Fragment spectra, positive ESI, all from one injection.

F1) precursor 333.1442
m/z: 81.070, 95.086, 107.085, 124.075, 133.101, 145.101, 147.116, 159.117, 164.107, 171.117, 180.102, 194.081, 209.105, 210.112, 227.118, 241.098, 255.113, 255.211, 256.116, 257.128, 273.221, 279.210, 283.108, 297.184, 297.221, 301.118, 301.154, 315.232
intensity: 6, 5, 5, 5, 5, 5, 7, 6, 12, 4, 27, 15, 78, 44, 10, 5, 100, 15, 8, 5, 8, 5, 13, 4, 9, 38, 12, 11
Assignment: Ion C17H21N2O5+, likely [M+H]+ of C17H20N2O5; structure open. (p = 0.92). tR 3.5 min.
Annotated peaks: 81.070 = C6H9+; 95.086 = C7H11+; 107.085 = C8H11+; 124.075 = C7H10NO+; 133.101 = C10H13+; 145.101 = C11H13+; 147.116 = C11H15+; 159.117 = C12H15+; 164.107 = C10H14NO+; 171.117 = C13H15+; 180.102 = C10H14NO2+; 194.081 = C10H12NO3+; 209.105 = C11H15NO3+•; 210.112 = C11H16NO3+; 227.118 = C14H15N2O+; 241.098 = C14H13N2O2+ loss of C3H8O3; 255.113 = C15H15N2O2+ loss of C2H6O3; 257.128 = C15H17N2O2+ loss of C2H4O3; 283.108 = C16H15N2O3+ loss of CH6O2; 301.118 = C16H17N2O4+ loss of CH4O

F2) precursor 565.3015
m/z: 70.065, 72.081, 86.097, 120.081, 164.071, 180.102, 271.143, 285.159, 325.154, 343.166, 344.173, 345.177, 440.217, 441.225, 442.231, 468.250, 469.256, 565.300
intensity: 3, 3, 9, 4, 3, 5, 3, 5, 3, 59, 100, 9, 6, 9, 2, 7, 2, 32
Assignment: Not annotated. tR 3.5 min.

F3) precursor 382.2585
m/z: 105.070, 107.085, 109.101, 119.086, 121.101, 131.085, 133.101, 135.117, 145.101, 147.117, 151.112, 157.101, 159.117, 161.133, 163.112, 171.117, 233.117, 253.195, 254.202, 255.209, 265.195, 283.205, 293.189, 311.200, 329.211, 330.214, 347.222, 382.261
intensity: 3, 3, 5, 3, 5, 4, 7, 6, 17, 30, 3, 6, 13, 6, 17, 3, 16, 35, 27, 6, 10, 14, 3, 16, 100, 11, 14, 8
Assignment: Ion C21H36NO5+, likely [M+NH4]+ of C21H32O5; structure open. (p = 0.93). tR 3.5 min.
Annotated peaks: 109.101 = C8H13+; 121.101 = C9H13+; 133.101 = C10H13+; 135.117 = C10H15+; 145.101 = C11H13+; 147.117 = C11H15+; 157.101 = C12H13+; 159.117 = C12H15+; 161.133 = C12H17+; 163.112 = C11H15O+; 253.195 = C19H25+; 254.202 = C19H26+•; 265.195 = C20H25+; 283.205 = C20H27O+ loss of CH9NO4; 311.200 = C21H27O2+ loss of H9NO3; 329.211 = C21H29O3+ loss of 2 H2O + NH3; 347.222 = C21H31O4+ loss of H2O + NH3; 382.261 = precursor

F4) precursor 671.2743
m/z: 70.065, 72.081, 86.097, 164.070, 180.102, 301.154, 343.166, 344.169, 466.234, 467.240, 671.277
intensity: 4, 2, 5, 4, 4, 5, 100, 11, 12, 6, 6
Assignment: Unassigned. tR 3.3 min.

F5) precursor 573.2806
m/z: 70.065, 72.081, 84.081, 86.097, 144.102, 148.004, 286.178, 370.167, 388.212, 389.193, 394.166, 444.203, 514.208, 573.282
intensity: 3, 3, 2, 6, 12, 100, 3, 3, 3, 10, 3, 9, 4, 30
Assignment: No confident match or formula. tR 3.6 min.

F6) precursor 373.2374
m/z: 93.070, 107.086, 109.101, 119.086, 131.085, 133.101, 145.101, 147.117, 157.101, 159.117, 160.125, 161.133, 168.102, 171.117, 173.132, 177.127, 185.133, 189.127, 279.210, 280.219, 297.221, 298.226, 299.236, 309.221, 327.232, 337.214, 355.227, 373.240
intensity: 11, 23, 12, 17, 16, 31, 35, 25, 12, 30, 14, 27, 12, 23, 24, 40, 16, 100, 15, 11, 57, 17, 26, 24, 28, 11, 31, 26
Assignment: Composition C23H33O4+; not identified further. Class: Steroids and steroid derivatives. (p = 1.00). tR 3.3 min.
Annotated peaks: 93.070 = C7H9+; 107.086 = C8H11+; 109.101 = C8H13+; 119.086 = C9H11+; 131.085 = C10H11+; 133.101 = C10H13+; 145.101 = C11H13+; 147.117 = C11H15+; 157.101 = C12H13+; 159.117 = C12H15+; 160.125 = C12H16+•; 161.133 = C12H17+; 171.117 = C13H15+; 173.132 = C13H17+; 177.127 = C12H17O+; 185.133 = C14H17+; 189.127 = C13H17O+; 279.210 = C21H27+ loss of C2H6O4; 280.219 = C21H28+•; 297.221 = C21H29O+ loss of C2H4O3; 299.236 = C21H31O+ loss of C2H2O3; 309.221 = C22H29O+ loss of CH2O2 + H2O; 327.232 = C22H31O2+ loss of CH2O2; 355.227 = C23H31O3+ loss of H2O; 373.240 = precursor

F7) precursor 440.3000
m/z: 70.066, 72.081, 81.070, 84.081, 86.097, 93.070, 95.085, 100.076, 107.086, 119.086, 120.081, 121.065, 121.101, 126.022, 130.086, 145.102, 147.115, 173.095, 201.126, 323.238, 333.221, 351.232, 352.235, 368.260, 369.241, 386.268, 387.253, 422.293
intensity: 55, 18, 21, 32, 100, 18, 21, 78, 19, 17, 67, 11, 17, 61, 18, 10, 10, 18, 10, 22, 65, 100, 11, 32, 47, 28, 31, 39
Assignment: Ion formula probably C24H42NO6+. (p = 0.59). tR 3.3 min.
Annotated peaks: 81.070 = C6H9+; 93.070 = C7H9+; 95.085 = C7H11+; 107.086 = C8H11+; 119.086 = C9H11+; 121.065 = C8H9O+; 121.101 = C9H13+; 145.102 = C11H13+; 173.095 = C12H13O+; 201.126 = C14H17O+; 323.238 = C23H31O+; 351.232 = C24H31O2+ loss of H11NO4; 368.260 = C24H34NO2+ loss of H8O4; 369.241 = C24H33O3+ loss of H9NO3; 386.268 = C24H36NO3+ loss of 3 H2O; 387.253 = C24H35O4+ loss of 2 H2O + NH3

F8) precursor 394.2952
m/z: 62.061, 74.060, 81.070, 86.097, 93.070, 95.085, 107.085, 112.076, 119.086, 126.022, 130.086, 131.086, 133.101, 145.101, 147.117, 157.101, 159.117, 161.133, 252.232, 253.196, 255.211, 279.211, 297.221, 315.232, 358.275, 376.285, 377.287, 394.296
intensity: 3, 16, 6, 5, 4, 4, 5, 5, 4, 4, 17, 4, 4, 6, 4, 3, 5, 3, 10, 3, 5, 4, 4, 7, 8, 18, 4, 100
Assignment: Composition C23H40NO4+; not identified further. (p = 0.94). tR 3.6 min.
Annotated peaks: 62.061 = C2H8NO+; 74.060 = C3H8NO+; 81.070 = C6H9+; 86.097 = C5H12N+; 93.070 = C7H9+; 95.085 = C7H11+; 107.085 = C8H11+; 112.076 = C6H10NO+; 119.086 = C9H11+; 130.086 = C6H12NO2+; 131.086 = C10H11+; 133.101 = C10H13+; 145.101 = C11H13+; 147.117 = C11H15+; 157.101 = C12H13+; 159.117 = C12H15+; 161.133 = C12H17+; 252.232 = C16H30NO+; 279.211 = C21H27+; 297.221 = C21H29O+ loss of C2H11NO3; 315.232 = C21H31O2+ loss of C2H9NO2; 358.275 = C23H36NO2+ loss of 2 H2O; 376.285 = C23H38NO3+ loss of H2O; 394.296 = precursor

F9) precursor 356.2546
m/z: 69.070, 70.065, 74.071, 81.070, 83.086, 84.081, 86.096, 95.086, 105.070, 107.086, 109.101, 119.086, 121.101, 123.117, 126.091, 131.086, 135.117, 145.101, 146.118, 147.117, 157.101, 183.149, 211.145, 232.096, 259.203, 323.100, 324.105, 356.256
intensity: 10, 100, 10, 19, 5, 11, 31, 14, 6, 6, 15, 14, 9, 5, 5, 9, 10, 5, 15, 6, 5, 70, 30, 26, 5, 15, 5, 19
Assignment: Ion C18H34N3O4+, likely [M+H]+ of C18H33N3O4; structure open. (p = 0.97). tR 3.5 min.
Annotated peaks: 69.070 = C5H9+; 70.065 = C4H8N+; 81.070 = C6H9+; 83.086 = C6H11+; 84.081 = C5H10N+; 86.096 = C5H12N+; 95.086 = C7H11+; 105.070 = C8H9+; 107.086 = C8H11+; 109.101 = C8H13+; 119.086 = C9H11+; 121.101 = C9H13+; 123.117 = C9H15+; 126.091 = C7H12NO+; 131.086 = C10H11+; 135.117 = C10H15+; 145.101 = C11H13+; 146.118 = C7H16NO2+; 147.117 = C11H15+; 157.101 = C12H13+; 183.149 = C10H19N2O+; 211.145 = C11H19N2O2+; 259.203 = C13H27N2O3+ loss of C5H7NO; 356.256 = precursor

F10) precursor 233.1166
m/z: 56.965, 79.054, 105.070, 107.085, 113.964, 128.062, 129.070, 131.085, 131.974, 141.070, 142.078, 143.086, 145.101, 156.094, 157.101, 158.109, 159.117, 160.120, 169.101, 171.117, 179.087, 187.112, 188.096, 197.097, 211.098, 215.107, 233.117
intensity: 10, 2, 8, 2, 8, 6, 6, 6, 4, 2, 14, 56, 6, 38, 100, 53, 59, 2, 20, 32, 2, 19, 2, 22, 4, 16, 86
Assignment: Composition C14H17O3+; not identified further. (p = 0.98). tR 3.5 min.
Annotated peaks: 105.070 = C8H9+; 129.070 = C10H9+; 131.085 = C10H11+; 142.078 = C11H10+•; 143.086 = C11H11+ loss of C3H6O3; 145.101 = C11H13+ loss of C3H4O3; 156.094 = C12H12+•; 157.101 = C12H13+ loss of C2H4O3; 158.109 = C12H14+•; 159.117 = C12H15+ loss of C2H2O3; 169.101 = C13H13+ loss of CH2O2 + H2O; 171.117 = C13H15+ loss of CH2O3; 187.112 = C13H15O+ loss of CH2O2; 197.097 = C14H13O+ loss of 2 H2O; 215.107 = C14H15O2+ loss of H2O; 233.117 = precursor

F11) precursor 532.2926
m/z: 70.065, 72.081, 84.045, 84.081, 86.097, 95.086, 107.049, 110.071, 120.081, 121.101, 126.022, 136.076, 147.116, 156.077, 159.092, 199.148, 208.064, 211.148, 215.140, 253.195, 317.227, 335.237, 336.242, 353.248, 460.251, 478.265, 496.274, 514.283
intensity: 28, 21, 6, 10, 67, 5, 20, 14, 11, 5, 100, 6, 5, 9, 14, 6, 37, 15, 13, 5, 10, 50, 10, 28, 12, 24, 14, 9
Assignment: Ion C26H46NO8S+, likely [M+H]+ of C26H45NO8S; structure open. Class: Steroids and steroid derivatives. (p = 0.92). tR 3.4 min.
Annotated peaks: 70.065 = C4H8N+; 72.081 = C4H10N+; 84.045 = C4H6NO+; 84.081 = C5H10N+; 86.097 = C5H12N+; 95.086 = C7H11+; 107.049 = C7H7O+; 120.081 = C8H10N+; 121.101 = C9H13+; 126.022 = C2H8NO3S+; 136.076 = C8H10NO+; 147.116 = C11H15+; 199.148 = C15H19+; 208.064 = C7H14NO4S+; 211.148 = C16H19+; 253.195 = C19H25+; 317.227 = C24H29+; 335.237 = C24H31O+; 353.248 = C24H33O2+; 460.251 = C26H38NO4S+ loss of H8O4; 478.265 = C26H40NO5S+ loss of 3 H2O; 496.274 = C26H42NO6S+ loss of 2 H2O; 514.283 = C26H44NO7S+ loss of H2O
Candidates for C26H45NO8S [M+H]+, with the chance of each: 0.04 CC(CCC(=O)NCCS(=O)(=O)O)C1CCC2(O)C3C(O)CC4CC(O)CC(O)C4(C)C3CCC12C; 0.03 CC(CCC(=O)NCCS(=O)(=O)O)C1CCC2C3C(O)C(O)C4CC(O)CCC4(C)C3CC(O)C12C (in silico); 0.03 CC(CCC(=O)NCCS(=O)(=O)O)C1C(O)CC2C3C(O)C(O)C4CC(O)CCC4(C)C3CCC21C (in silico); 0.90 other

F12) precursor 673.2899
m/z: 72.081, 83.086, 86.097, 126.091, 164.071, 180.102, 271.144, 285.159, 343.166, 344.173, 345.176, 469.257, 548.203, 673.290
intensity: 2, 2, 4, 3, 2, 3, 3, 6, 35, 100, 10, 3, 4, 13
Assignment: Unassigned. tR 3.4 min.

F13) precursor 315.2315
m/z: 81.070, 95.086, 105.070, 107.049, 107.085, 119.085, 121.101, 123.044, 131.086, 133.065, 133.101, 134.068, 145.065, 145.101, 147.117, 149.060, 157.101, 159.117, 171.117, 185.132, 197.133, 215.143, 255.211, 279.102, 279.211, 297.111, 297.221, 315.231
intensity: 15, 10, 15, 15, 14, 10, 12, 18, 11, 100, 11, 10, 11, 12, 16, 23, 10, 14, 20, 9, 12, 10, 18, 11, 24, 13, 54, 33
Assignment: Composition C21H31O2+; not identified further. Class: Steroids and steroid derivatives. (p = 1.00). tR 3.5 min.
Annotated peaks: 81.070 = C6H9+; 95.086 = C7H11+; 105.070 = C8H9+; 107.049 = C7H7O+; 107.085 = C8H11+; 119.085 = C9H11+; 121.101 = C9H13+; 123.044 = C7H7O2+; 131.086 = C10H11+; 133.065 = C9H9O+; 133.101 = C10H13+; 145.065 = C10H9O+; 145.101 = C11H13+; 147.117 = C11H15+; 149.060 = C9H9O2+; 157.101 = C12H13+; 159.117 = C12H15+; 171.117 = C13H15+; 185.132 = C14H17+; 197.133 = C15H17+; 215.143 = C15H19O+; 255.211 = C19H27+ loss of C2H4O2; 279.211 = C21H27+ loss of 2 H2O; 297.221 = C21H29O+ loss of H2O; 315.231 = precursor

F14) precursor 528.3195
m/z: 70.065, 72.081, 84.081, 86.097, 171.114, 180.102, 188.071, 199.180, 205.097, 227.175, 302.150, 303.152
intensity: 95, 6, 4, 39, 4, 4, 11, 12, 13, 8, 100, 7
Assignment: Ion C28H42N5O5+, likely [M+H]+ of C28H41N5O5; structure open. (p = 0.98). tR 3.5 min.
Annotated peaks: 70.065 = C4H8N+; 72.081 = C4H10N+; 86.097 = C5H12N+; 188.071 = C11H10NO2+; 199.180 = C11H23N2O+; 205.097 = C11H13N2O2+; 227.175 = C12H23N2O2+; 302.150 = C16H20N3O3+
Candidates for C28H41N5O5 [M+H]+, with the chance of each: 0.07 CCC(C)C(NC(=O)C(N)CC(C)C)C(=O)N1CCCC1C(=O)NC(Cc1c[nH]c2ccccc12)C(=O)O (in silico); 0.04 CCC(C)C(N)C(=O)NC(C(=O)N1CCCC1C(=O)NC(Cc1c[nH]c2ccccc12)C(=O)O)C(C)CC (in silico); 0.89 other

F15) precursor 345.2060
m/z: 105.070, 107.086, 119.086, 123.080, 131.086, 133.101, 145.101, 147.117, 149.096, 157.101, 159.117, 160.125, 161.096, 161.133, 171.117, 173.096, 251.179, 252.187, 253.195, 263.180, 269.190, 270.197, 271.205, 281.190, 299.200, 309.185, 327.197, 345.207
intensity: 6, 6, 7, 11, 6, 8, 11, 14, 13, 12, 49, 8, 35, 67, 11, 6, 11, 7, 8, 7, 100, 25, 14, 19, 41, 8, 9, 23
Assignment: Composition C21H29O4+; not identified further. Class: Steroids and steroid derivatives. (p = 0.99). tR 3.4 min.
Annotated peaks: 105.070 = C8H9+; 107.086 = C8H11+; 119.086 = C9H11+; 123.080 = C8H11O+; 131.086 = C10H11+; 133.101 = C10H13+; 145.101 = C11H13+; 147.117 = C11H15+; 149.096 = C10H13O+; 157.101 = C12H13+; 159.117 = C12H15+; 161.096 = C11H13O+; 161.133 = C12H17+; 171.117 = C13H15+; 173.096 = C12H13O+; 251.179 = C19H23+ loss of C2H6O4; 253.195 = C19H25+ loss of C2H4O4; 263.180 = C20H23+ loss of CH6O4; 269.190 = C19H25O+ loss of C2H4O3; 270.197 = C19H26O+•; 271.205 = C19H27O+ loss of C2H2O3; 281.190 = C20H25O+ loss of CH2O2 + H2O; 299.200 = C20H27O2+ loss of CH2O2; 309.185 = C21H25O2+ loss of 2 H2O; 327.197 = C21H27O3+ loss of H2O; 345.207 = precursor

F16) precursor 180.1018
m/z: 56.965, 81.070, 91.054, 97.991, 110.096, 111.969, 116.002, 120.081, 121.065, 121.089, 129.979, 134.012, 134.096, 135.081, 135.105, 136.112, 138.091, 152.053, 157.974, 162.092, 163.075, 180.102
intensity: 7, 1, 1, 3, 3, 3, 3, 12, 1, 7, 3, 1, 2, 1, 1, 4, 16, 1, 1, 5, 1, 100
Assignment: Composition C10H14NO2+; not identified further. (p = 0.99). tR 3.2 min.
Annotated peaks: 110.096 = C7H12N+ loss of C3H2O2; 120.081 = C8H10N+ loss of C2H4O2; 121.065 = C8H9O+ loss of C2H5NO; 121.089 = C8H11N+•; 134.096 = C9H12N+ loss of CH2O2; 135.081 = C9H11O+ loss of CH3NO; 136.112 = C9H14N+ loss of CO2; 138.091 = C8H12NO+ loss of C2H2O; 162.092 = C10H12NO+ loss of H2O; 163.075 = C10H11O2+ loss of NH3; 180.102 = precursor

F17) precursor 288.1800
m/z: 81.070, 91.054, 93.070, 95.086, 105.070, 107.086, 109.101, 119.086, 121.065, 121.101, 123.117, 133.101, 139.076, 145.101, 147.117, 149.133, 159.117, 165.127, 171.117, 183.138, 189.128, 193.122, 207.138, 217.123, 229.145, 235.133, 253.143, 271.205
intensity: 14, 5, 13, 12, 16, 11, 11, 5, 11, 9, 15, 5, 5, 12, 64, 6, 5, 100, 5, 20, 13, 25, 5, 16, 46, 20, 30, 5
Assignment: Ion C14H26NO5+, likely [M+NH4]+ of C14H22O5; structure open. (p = 0.98). tR 3.7 min.
Annotated peaks: 81.070 = C6H9+; 91.054 = C7H7+; 93.070 = C7H9+; 95.086 = C7H11+; 105.070 = C8H9+; 107.086 = C8H11+; 109.101 = C8H13+; 119.086 = C9H11+; 121.065 = C8H9O+; 121.101 = C9H13+; 123.117 = C9H15+; 133.101 = C10H13+; 139.076 = C8H11O2+; 145.101 = C11H13+; 147.117 = C11H15+; 149.133 = C11H17+; 159.117 = C12H15+; 165.127 = C11H17O+; 171.117 = C13H15+; 183.138 = C11H19O2+; 189.128 = C13H17O+ loss of CH9NO4; 193.122 = C12H17O2+ loss of C2H9NO3; 207.138 = C13H19O2+ loss of CH7NO3; 217.123 = C14H17O2+ loss of H9NO3; 229.145 = C12H21O4+ loss of C2H5NO; 235.133 = C14H19O3+ loss of 2 H2O + NH3; 253.143 = C14H21O4+ loss of H2O + NH3

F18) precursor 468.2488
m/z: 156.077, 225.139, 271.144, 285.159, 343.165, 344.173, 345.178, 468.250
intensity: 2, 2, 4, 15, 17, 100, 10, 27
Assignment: Not annotated. tR 3.5 min.

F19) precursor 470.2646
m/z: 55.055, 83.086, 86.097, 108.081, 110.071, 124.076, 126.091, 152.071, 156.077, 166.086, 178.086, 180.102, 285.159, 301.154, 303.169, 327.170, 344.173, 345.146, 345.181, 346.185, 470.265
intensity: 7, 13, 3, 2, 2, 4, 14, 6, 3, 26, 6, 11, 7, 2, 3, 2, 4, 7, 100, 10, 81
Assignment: Composition C26H36N3O5+; not identified further. May be an in-source fragment. (p = 0.92). tR 3.6 min.
Annotated peaks: 55.055 = C4H7+; 83.086 = C6H11+; 126.091 = C7H12NO+; 152.071 = C8H10NO2+; 166.086 = C9H12NO2+; 178.086 = C10H12NO2+; 180.102 = C10H14NO2+; 285.159 = C17H21N2O2+; 345.146 = C18H21N2O5+; 345.181 = C19H25N2O4+; 470.265 = precursor

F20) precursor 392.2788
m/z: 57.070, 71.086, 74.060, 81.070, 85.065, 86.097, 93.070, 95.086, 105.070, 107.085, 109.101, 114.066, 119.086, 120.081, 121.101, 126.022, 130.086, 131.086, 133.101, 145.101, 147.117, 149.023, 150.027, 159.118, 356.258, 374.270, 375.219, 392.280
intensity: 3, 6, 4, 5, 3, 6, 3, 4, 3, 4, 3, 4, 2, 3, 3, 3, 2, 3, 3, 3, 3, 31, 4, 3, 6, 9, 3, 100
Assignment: Composition C23H38NO4+; not identified further. (p = 0.93). tR 3.7 min.
Annotated peaks: 57.070 = C4H9+; 71.086 = C5H11+; 74.060 = C3H8NO+; 81.070 = C6H9+; 85.065 = C5H9O+; 86.097 = C5H12N+; 93.070 = C7H9+; 95.086 = C7H11+; 105.070 = C8H9+; 107.085 = C8H11+; 109.101 = C8H13+; 119.086 = C9H11+; 120.081 = C8H10N+; 121.101 = C9H13+; 130.086 = C6H12NO2+; 131.086 = C10H11+; 133.101 = C10H13+; 145.101 = C11H13+; 147.117 = C11H15+; 149.023 = C8H5O3+; 159.118 = C12H15+; 356.258 = C23H34NO2+ loss of 2 H2O; 374.270 = C23H36NO3+ loss of H2O; 392.280 = precursor

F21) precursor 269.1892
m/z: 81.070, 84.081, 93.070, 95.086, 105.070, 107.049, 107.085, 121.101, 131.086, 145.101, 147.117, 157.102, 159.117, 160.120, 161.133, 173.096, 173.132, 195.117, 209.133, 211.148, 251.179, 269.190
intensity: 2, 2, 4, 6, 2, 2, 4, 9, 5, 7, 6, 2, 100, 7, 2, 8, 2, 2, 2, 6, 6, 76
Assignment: Composition C19H25O+; not identified further. Class: Steroids and steroid derivatives. (p = 1.00). tR 3.4 min.
Annotated peaks: 93.070 = C7H9+; 95.086 = C7H11+; 121.101 = C9H13+; 131.086 = C10H11+; 145.101 = C11H13+; 147.117 = C11H15+; 159.117 = C12H15+; 173.096 = C12H13O+ loss of C7H12; 211.148 = C16H19+ loss of C3H6O; 251.179 = C19H23+ loss of H2O; 269.190 = precursor

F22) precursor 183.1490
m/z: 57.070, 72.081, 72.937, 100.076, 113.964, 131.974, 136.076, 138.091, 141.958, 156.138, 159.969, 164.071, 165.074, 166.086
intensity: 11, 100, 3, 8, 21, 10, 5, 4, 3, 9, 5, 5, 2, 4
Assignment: Ion C10H19N2O+, likely [M+H]+ of C10H18N2O; structure open. (p = 0.96). tR 3.3 min.
Annotated peaks: 57.070 = C4H9+; 72.081 = C4H10N+; 100.076 = C5H10NO+ loss of C5H9N; 156.138 = C9H18NO+ loss of HCN
